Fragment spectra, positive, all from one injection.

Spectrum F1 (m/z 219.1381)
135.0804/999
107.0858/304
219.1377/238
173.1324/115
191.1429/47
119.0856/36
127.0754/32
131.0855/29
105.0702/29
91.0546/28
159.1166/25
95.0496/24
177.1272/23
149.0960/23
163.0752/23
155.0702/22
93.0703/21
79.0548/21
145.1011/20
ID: The ion is C14H19O2+. RT = 3.5 min.
Fragment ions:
107.0858: C8H11+ (C6H8O2 lost)
173.1324: C13H17+ (CH2O2 lost)
191.1429: C13H19O+ (CO lost)
219.1377: C14H19O2+ precursor

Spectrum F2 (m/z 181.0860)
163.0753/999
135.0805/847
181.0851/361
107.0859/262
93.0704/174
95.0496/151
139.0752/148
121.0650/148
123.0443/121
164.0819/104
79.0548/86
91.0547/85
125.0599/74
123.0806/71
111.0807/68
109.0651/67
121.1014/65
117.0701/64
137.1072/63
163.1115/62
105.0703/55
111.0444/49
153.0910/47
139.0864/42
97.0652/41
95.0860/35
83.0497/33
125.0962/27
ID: The ion is C10H13O3+. RT = 3.5 min.
Fragment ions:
79.0548: C6H7+ (C4H6O3 lost)
91.0547: C7H7+ (C3H6O3 lost)
93.0704: C7H9+ (C3H4O3 lost)
95.0496: C6H7O+ (C4H6O2 lost)
97.0652: C6H9O+ (C4H4O2 lost)
105.0703: C8H9+ (C2H4O3 lost)
107.0859: C8H11+ (C2H2O3 lost)
109.0651: C7H9O+ (C3H4O2 lost)
111.0444: C6H7O2+ (C4H6O lost)
111.0807: C7H11O+ (C3H2O2 lost)
117.0701: C9H9+ (CH2O2 + H2O lost)
121.0650: C8H9O+ (C2H4O2 lost)
123.0443: C7H7O2+ (C3H6O lost)
125.0599: C7H9O2+ (C3H4O lost)
139.0752: C8H11O2+ (C2H2O lost)
153.0910: C9H13O2+ (CO lost)
163.0753: C10H11O2+ (H2O lost)
181.0851: C10H13O3+ precursor

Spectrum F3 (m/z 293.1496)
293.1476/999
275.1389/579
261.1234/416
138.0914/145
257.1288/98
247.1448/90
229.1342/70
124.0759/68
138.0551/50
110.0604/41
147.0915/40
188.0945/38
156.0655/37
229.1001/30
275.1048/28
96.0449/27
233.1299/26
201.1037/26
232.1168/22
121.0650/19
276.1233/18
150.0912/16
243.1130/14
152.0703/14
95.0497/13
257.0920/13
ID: Unassigned. RT = 3.6 min

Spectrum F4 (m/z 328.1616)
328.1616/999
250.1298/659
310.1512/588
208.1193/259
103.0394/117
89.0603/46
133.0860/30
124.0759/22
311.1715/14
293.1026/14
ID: Best ion formula, uncertain: C13H22N5O5+. RT = 3.6 min.
Fragment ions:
89.0603: C4H9O2+
103.0394: C4H7O3+
208.1193: C9H14N5O+ (C4H8O4 lost)
250.1298: C11H16N5O2+ (C2H6O3 lost)
310.1512: C13H20N5O4+ (H2O lost)
328.1616: C13H22N5O5+ precursor

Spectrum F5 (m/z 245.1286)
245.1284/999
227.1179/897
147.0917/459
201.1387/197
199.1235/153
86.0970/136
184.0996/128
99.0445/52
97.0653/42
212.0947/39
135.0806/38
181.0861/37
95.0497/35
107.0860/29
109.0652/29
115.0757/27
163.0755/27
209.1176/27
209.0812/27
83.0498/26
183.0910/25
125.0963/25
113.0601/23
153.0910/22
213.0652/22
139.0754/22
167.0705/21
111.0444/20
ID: The ion is C14H17N2O2+. RT = 3.6 min.
Fragment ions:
86.0970: C5H12N+ (C9H5NO2 lost)
97.0653: C6H9O+ (C8H8N2O lost)
99.0445: C5H7O2+ (C9H10N2 lost)
147.0917: C9H11N2+ (C5H6O2 lost)
184.0996: C12H12N2+•
199.1235: C13H15N2+ (CH2O2 lost)
201.1387: C13H17N2+ (CO2 lost)
227.1179: C14H15N2O+ (H2O lost)
245.1284: C14H17N2O2+ precursor

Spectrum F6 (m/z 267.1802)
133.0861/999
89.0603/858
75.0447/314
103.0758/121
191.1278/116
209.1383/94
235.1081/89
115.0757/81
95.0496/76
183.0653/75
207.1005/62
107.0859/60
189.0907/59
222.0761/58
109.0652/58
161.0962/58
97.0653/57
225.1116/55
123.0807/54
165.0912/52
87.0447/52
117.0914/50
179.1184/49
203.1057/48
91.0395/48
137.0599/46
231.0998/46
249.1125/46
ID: C12H27O6+; most likely C12H26O6 as [M+H]+. No structure assigned. RT = 3.6 min.
Fragment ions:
75.0447: C3H7O2+ (C9H20O4 lost)
87.0447: C4H7O2+ (C8H20O4 lost)
89.0603: C4H9O2+ (C8H18O4 lost)
91.0395: C3H7O3+ (C9H20O3 lost)
95.0496: C6H7O+ (C6H20O5 lost)
97.0653: C6H9O+ (C6H18O5 lost)
103.0758: C5H11O2+ (C7H16O4 lost)
107.0859: C8H11+ (C4H16O6 lost)
109.0652: C7H9O+ (C5H18O5 lost)
115.0757: C6H11O2+ (C6H16O4 lost)
117.0914: C6H13O2+ (C6H14O4 lost)
137.0599: C8H9O2+ (C4H18O4 lost)
165.0912: C10H13O2+ (C2H14O4 lost)
191.1278: C9H19O4+ (C3H8O2 lost)
209.1383: C9H21O5+ (C3H6O lost)

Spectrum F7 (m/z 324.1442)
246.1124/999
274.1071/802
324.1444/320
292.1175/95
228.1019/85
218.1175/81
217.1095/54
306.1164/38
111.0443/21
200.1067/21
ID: The ion is C16H22NO6+. RT = 3.6 min.
Fragment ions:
218.1175: C13H16NO2+ (C3H6O4 lost)
228.1019: C14H14NO2+ (C2H8O4 lost)
246.1124: C14H16NO3+ (C2H6O3 lost)
274.1071: C15H16NO4+ (CH6O2 lost)
292.1175: C15H18NO5+ (CH4O lost)
324.1444: C16H22NO6+ precursor

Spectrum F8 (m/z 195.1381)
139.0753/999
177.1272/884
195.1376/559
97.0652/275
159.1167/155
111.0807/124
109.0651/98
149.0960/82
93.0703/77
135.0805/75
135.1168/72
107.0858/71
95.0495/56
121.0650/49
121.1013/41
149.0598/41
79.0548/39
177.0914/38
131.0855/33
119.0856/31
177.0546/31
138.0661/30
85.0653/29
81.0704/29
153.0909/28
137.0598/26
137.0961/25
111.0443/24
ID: The ion is C12H19O2+. RT = 3.6 min.
Fragment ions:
93.0703: C7H9+ (C5H10O2 lost)
95.0495: C6H7O+ (C6H12O lost)
97.0652: C6H9O+ (C6H10O lost)
107.0858: C8H11+ (C4H8O2 lost)
109.0651: C7H9O+ (C5H10O lost)
111.0807: C7H11O+ (C5H8O lost)
121.0650: C8H9O+ (C4H10O lost)
135.1168: C10H15+ (C2H4O2 lost)
139.0753: C8H11O2+ (C4H8 lost)
159.1167: C12H15+ (2 H2O lost)
177.1272: C12H17O+ (H2O lost)
195.1376: C12H19O2+ precursor

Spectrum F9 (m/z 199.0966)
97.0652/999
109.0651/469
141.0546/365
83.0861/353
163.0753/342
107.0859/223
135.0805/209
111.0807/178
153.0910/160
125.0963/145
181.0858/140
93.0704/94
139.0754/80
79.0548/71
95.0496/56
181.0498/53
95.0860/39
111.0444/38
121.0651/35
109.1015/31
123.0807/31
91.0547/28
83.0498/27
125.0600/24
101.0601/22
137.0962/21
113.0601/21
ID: C10H15O4+; most likely C10H14O4 as [M+H]+. No structure assigned. RT = 3.6 min.
Fragment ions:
79.0548: C6H7+ (C4H8O4 lost)
83.0861: C6H11+ (C4H4O4 lost)
93.0704: C7H9+ (C3H6O4 lost)
95.0496: C6H7O+ (C4H8O3 lost)
97.0652: C6H9O+ (C4H6O3 lost)
107.0859: C8H11+ (C2H4O4 lost)
109.0651: C7H9O+ (C3H6O3 lost)
111.0807: C7H11O+ (C3H4O3 lost)
125.0963: C8H13O+ (C2H2O3 lost)
139.0754: C8H11O2+ (C2H4O2 lost)
141.0546: C7H9O3+ (C3H6O lost)
153.0910: C9H13O2+ (CH2O2 lost)
163.0753: C10H11O2+ (2 H2O lost)
181.0858: C10H13O3+ (H2O lost)

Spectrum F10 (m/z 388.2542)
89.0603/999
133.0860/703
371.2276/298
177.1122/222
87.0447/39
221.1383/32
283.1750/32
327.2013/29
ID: Octaethylene glycol, OCCOCCOCCOCCOCCOCCOCCOCCO; C16H34O9, [M+NH4]+. No standard was run. RT = 3.6 min.
Chance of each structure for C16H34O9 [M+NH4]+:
92% Octaethylene glycol, OCCOCCOCCOCCOCCOCCOCCOCCO
8% other
Fragment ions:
89.0603: C4H9O2+
177.1122: C8H17O4+
371.2276: C16H35O9+ (NH3 lost)

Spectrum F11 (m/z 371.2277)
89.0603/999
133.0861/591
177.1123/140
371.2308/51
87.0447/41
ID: Octaethylene glycol, OCCOCCOCCOCCOCCOCCOCCOCCO; C16H34O9, [M+H]+. No standard was run. RT = 3.6 min.
Chance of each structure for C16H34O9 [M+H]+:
92% Octaethylene glycol, OCCOCCOCCOCCOCCOCCOCCOCCO
8% other
Fragment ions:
87.0447: C4H7O2+
89.0603: C4H9O2+
177.1123: C8H17O4+ (C8H18O5 lost)
371.2308: C16H35O9+ precursor

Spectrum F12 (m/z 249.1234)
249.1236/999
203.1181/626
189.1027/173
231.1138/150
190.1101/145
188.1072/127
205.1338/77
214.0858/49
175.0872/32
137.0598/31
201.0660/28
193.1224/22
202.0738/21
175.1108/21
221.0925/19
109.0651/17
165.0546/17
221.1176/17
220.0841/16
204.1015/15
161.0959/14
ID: The ion is C13H17N2O3+. RT = 3.6 min.
Fragment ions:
137.0598: C8H9O2+ (C5H8N2O lost)
175.0872: C10H11N2O+ (C3H6O2 lost)
188.1072: C12H14NO+ (CH3NO2 lost)
189.1027: C11H13N2O+ (C2H4O2 lost)
190.1101: C11H14N2O+•
201.0660: C11H9N2O2+ (C2H8O lost)
203.1181: C12H15N2O+ (CH2O2 lost)
205.1338: C12H17N2O+ (CO2 lost)
214.0858: C13H12NO2+ (H2O + NH3 lost)
231.1138: C13H15N2O2+ (H2O lost)
249.1236: C13H17N2O3+ precursor

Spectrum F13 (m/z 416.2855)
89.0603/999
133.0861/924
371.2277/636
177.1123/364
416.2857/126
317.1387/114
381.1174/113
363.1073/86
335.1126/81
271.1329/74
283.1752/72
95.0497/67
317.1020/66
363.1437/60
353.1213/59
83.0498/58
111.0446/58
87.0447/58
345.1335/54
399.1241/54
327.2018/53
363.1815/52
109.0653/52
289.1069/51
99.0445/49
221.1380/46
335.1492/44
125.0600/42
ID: C18H42NO9+; most likely C18H38O9 as [M+NH4]+. No structure assigned. RT = 3.6 min.
Fragment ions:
83.0498: C5H7O+
87.0447: C4H7O2+
89.0603: C4H9O2+
95.0497: C6H7O+
99.0445: C5H7O2+
109.0653: C7H9O+
111.0446: C6H7O2+
125.0600: C7H9O2+
177.1123: C8H17O4+
221.1380: C10H21O5+ (C8H21NO4 lost)
283.1752: C12H27O7+ (C6H15NO2 lost)
327.2018: C14H31O8+ (C4H11NO lost)
371.2277: C16H35O9+ (C2H7N lost)
416.2857: C18H42NO9+ precursor

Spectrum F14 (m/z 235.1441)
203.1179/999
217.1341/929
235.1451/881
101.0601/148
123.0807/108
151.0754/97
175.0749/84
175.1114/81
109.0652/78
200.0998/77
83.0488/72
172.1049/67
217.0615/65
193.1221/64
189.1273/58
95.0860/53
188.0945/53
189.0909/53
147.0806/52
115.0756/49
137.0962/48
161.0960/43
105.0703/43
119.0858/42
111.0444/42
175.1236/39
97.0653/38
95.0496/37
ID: C13H19N2O2+; most likely C13H18N2O2 as [M+H]+. No structure assigned. RT = 3.6 min.
Fragment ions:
83.0488: C5H7O+ (C8H12N2O lost)
95.0860: C7H11+ (C6H8N2O2 lost)
101.0601: C5H9O2+ (C8H10N2 lost)
105.0703: C8H9+ (C5H10N2O2 lost)
109.0652: C7H9O+ (C6H10N2O lost)
111.0444: C6H7O2+ (C7H12N2 lost)
115.0756: C6H11O2+ (C7H8N2 lost)
119.0858: C9H11+ (C4H8N2O2 lost)
137.0962: C9H13O+ (C4H6N2O lost)
147.0806: C10H11O+ (C3H8N2O lost)
151.0754: C9H11O2+ (C4H8N2 lost)
161.0960: C11H13O+ (C2H6N2O lost)
175.0749: C11H11O2+ (C2H8N2 lost)
175.1114: C12H15O+ (CH4N2O lost)
189.0909: C12H13O2+ (CH6N2 lost)
193.1221: C12H17O2+ (CH2N2 lost)
203.1179: C12H15N2O+ (CH4O lost)
217.1341: C13H17N2O+ (H2O lost)
235.1451: C13H19N2O2+ precursor

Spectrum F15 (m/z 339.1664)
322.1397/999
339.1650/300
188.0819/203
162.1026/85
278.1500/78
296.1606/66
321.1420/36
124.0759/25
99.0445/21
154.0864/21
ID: C15H23N4O5+; most likely C15H22N4O5 as [M+H]+. No structure assigned. RT = 3.7 min.
Chance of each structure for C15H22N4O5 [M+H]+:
14% Cc1cc2nc(NC(N)=O)n(CC(O)C(O)C(O)CO)c2cc1C (in silico)
86% other
Fragment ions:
162.1026: C9H12N3+ (C6H11NO5 lost)
188.0819: C10H10N3O+ (C5H13NO4 lost)
278.1500: C14H20N3O3+ (CH3NO2 lost)
296.1606: C14H22N3O4+ (HNCO lost)
322.1397: C15H20N3O5+ (NH3 lost)
339.1650: C15H23N4O5+ precursor

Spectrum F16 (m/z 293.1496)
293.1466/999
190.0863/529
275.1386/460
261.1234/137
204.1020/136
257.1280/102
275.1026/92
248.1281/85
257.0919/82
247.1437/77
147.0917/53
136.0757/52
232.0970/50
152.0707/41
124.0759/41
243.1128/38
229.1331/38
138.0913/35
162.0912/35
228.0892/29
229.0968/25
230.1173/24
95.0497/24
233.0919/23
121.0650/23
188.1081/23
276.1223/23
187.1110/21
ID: Not annotated. RT = 3.7 min

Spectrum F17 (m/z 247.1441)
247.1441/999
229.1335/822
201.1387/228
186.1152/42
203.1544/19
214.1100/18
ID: The ion is C14H19N2O2+. RT = 3.7 min.
Fragment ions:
201.1387: C13H17N2+ (CH2O2 lost)
229.1335: C14H17N2O+ (H2O lost)
247.1441: C14H19N2O2+ precursor

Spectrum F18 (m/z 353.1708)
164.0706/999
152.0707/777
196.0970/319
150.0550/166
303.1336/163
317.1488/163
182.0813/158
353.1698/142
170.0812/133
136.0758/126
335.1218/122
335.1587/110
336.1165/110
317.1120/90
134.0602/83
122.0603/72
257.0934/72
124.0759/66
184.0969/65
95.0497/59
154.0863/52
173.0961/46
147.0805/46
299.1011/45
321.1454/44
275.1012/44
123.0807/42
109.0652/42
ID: Best ion formula, uncertain: C17H25N2O6+. RT = 3.7 min.
Fragment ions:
95.0497: C6H7O+
109.0652: C7H9O+
122.0603: C7H8NO+
124.0759: C7H10NO+
134.0602: C8H8NO+
136.0758: C8H10NO+
147.0805: C10H11O+
150.0550: C8H8NO2+
152.0707: C8H10NO2+
154.0863: C8H12NO2+ (C9H13NO4 lost)
164.0706: C9H10NO2+ (C8H15NO4 lost)
170.0812: C8H12NO3+ (C9H13NO3 lost)
173.0961: C12H13O+ (C5H12N2O5 lost)
182.0813: C9H12NO3+ (C8H13NO3 lost)
184.0969: C9H14NO3+ (C8H11NO3 lost)
196.0970: C10H14NO3+ (C7H11NO3 lost)
303.1336: C16H19N2O4+ (CH6O2 lost)
317.1488: C17H21N2O4+ (2 H2O lost)
321.1454: C16H21N2O5+ (CH4O lost)
353.1698: C17H25N2O6+ precursor

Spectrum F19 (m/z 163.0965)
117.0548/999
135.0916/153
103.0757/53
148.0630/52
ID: C7H15O4+; most likely C7H14O4 as [M+H]+. No structure assigned. RT = 3.7 min.
Fragment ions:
103.0757: C5H11O2+ (C2H4O2 lost)
117.0548: C5H9O3+ (C2H6O lost)

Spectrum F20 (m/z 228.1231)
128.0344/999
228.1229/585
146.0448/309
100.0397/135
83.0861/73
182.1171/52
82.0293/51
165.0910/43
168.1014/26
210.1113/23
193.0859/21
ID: The ion is C11H18NO4+. RT = 3.7 min.
Fragment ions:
82.0293: C4H4NO+ (C7H14O3 lost)
83.0861: C6H11+ (C5H7NO4 lost)
100.0397: C4H6NO2+ (C7H12O2 lost)
128.0344: C5H6NO3+ (C6H12O lost)
146.0448: C5H8NO4+ (C6H10 lost)
165.0910: C10H13O2+ (CH5NO2 lost)
182.1171: C10H16NO2+ (CH2O2 lost)
228.1229: C11H18NO4+ precursor

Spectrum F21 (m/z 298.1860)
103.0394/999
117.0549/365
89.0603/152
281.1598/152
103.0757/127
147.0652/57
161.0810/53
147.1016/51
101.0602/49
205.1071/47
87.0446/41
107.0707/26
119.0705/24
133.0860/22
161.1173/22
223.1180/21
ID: C12H28NO7+; most likely C12H24O7 as [M+NH4]+. No structure assigned. RT = 3.8 min.
Fragment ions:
87.0446: C4H7O2+
89.0603: C4H9O2+
101.0602: C5H9O2+ (C7H19NO5 lost)
103.0394: C4H7O3+ (C8H21NO4 lost)
103.0757: C5H11O2+ (C7H17NO5 lost)
117.0549: C5H9O3+ (C7H19NO4 lost)
147.0652: C6H11O4+ (C6H17NO3 lost)
147.1016: C7H15O3+ (C5H13NO4 lost)
161.0810: C7H13O4+ (C5H15NO3 lost)
205.1071: C9H17O5+ (C3H11NO2 lost)
281.1598: C12H25O7+ (NH3 lost)

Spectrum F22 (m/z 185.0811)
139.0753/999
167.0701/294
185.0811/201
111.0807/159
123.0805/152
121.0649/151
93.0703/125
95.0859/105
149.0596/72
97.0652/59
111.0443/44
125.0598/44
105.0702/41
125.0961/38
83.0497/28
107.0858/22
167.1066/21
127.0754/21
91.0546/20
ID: C9H13O4+; most likely C9H12O4 as [M+H]+. No structure assigned. RT = 3.8 min.
Fragment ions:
93.0703: C7H9+ (C2H4O4 lost)
95.0859: C7H11+ (C2H2O4 lost)
97.0652: C6H9O+ (C3H4O3 lost)
105.0702: C8H9+ (CH4O4 lost)
111.0443: C6H7O2+ (C3H6O2 lost)
111.0807: C7H11O+ (C2H2O3 lost)
121.0649: C8H9O+ (CH2O2 + H2O lost)
125.0598: C7H9O2+ (C2H4O2 lost)
139.0753: C8H11O2+ (CH2O2 lost)
149.0596: C9H9O2+ (2 H2O lost)
167.0701: C9H11O3+ (H2O lost)
185.0811: C9H13O4+ precursor

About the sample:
Organism listed for the study: Bacillariophyta
Acquired on: Q Exactive
Preparation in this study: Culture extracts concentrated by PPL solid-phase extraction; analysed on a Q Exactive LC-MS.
Extract: PPL solid-phase extraction
Study: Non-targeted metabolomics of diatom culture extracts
